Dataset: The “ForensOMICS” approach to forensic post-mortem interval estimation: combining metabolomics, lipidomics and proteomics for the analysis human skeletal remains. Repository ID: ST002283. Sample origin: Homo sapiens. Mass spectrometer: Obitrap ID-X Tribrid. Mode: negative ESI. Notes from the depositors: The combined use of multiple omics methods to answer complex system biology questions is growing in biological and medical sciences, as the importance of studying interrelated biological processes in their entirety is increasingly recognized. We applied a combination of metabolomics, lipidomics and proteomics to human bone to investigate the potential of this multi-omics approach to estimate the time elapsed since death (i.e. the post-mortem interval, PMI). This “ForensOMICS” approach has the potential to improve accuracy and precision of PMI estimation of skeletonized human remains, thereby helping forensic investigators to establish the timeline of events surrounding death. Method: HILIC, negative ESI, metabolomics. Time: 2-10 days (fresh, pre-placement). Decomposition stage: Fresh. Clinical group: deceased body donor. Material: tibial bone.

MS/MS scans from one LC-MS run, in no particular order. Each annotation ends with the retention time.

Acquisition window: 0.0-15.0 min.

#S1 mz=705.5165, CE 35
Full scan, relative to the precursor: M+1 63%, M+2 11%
++++ [over 50%]	645.500
+++ [15 to 50%]	168.043 [C4H11NO4P-]
++ [4 to 15%]	90.000	99.908	416.676	442.525	539.867	636.052
#S2 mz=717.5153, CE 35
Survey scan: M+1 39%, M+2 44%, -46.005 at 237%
++++ [over 50%]	657.500
++ [4 to 15%]	106.912	127.096	139.013 [C5H3N2O3-]	168.043 [C4H11NO4P-]	173.186	522.930	524.945	531.017	669.303
#S3 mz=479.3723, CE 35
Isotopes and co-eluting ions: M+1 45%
++++ [over 50%]	165.091 [C10H13O2-]	479.372 [C29H51O5- (precursor)]
+++ [15 to 50%]	108.021	435.382 [C28H51O3- loss of CO2]
++ [4 to 15%]	137.096 [C9H13O-]	205.005	226.019	417.034	438.359
#S4 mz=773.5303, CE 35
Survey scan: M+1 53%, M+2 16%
++++ [over 50%]	281.247 [C18H33O2-]	773.529 [C42H78O10P- (precursor)]
+++ [15 to 50%]	595.383
++ [4 to 15%]	100.933	115.920	158.975	463.286	727.478
+ [up to 4%]	152.995	594.383
#S5 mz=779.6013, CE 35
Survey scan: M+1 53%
++++ [over 50%]	779.600 [C46H83O9- (precursor)]
+++ [15 to 50%]	125.096 [C8H13O-]	187.096 [C9H15O4-]	255.231 [C16H31O2-]	297.242 [C18H33O3-]	499.361 [C28H51O7-]	541.372 [C30H53O8-]
++ [4 to 15%]	243.122 [C12H19O5-]	261.133 [C12H21O6-]
+ [up to 4%]	279.231 [C18H31O2-]
#S6 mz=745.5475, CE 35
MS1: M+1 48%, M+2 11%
++++ [over 50%]	685.525 [C38H74N2O6P- loss of C2H4O2]
+++ [15 to 50%]	168.042 [C4H11NO4P-]
#S7 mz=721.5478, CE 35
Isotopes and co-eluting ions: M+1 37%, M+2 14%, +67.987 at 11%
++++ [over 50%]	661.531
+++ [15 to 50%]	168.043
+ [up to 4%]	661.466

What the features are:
S1 (705.5165): sphingomyelin; SM 31:1;O2; C36H73N2O6P; [M+HCOO]-. Only the total of carbons and double bonds is known. RT 283 s.
S2 (717.5153): [M+HCOO]- of SM 32:2;O2, C37H73N2O6P (rule-based lipid annotation). RT 261 s.
S3 (479.3723): Likely formula C29H52O5 ([M-H]-, ion C29H51O5-). RT 330 s.
S4 (773.5303): phosphatidylglycerol (or its isomer BMP); PG 18:1_18:1; C42H79O10P; [M-H]-. Double-bond positions are not determined. RT 332 s.
S5 (779.6013): Likely formula C46H84O9 ([M-H]-, ion C46H83O9-). RT 309 s.
S6 (745.5475): [M+HCOO]- of SM 34:2;O2, C39H77N2O6P. RT 326 s.
S7 (721.5478): [M+HCOO]- of SM 32:0;O2, C37H77N2O6P (rule-based lipid annotation). Only the total of carbons and double bonds is known. RT 343 s.
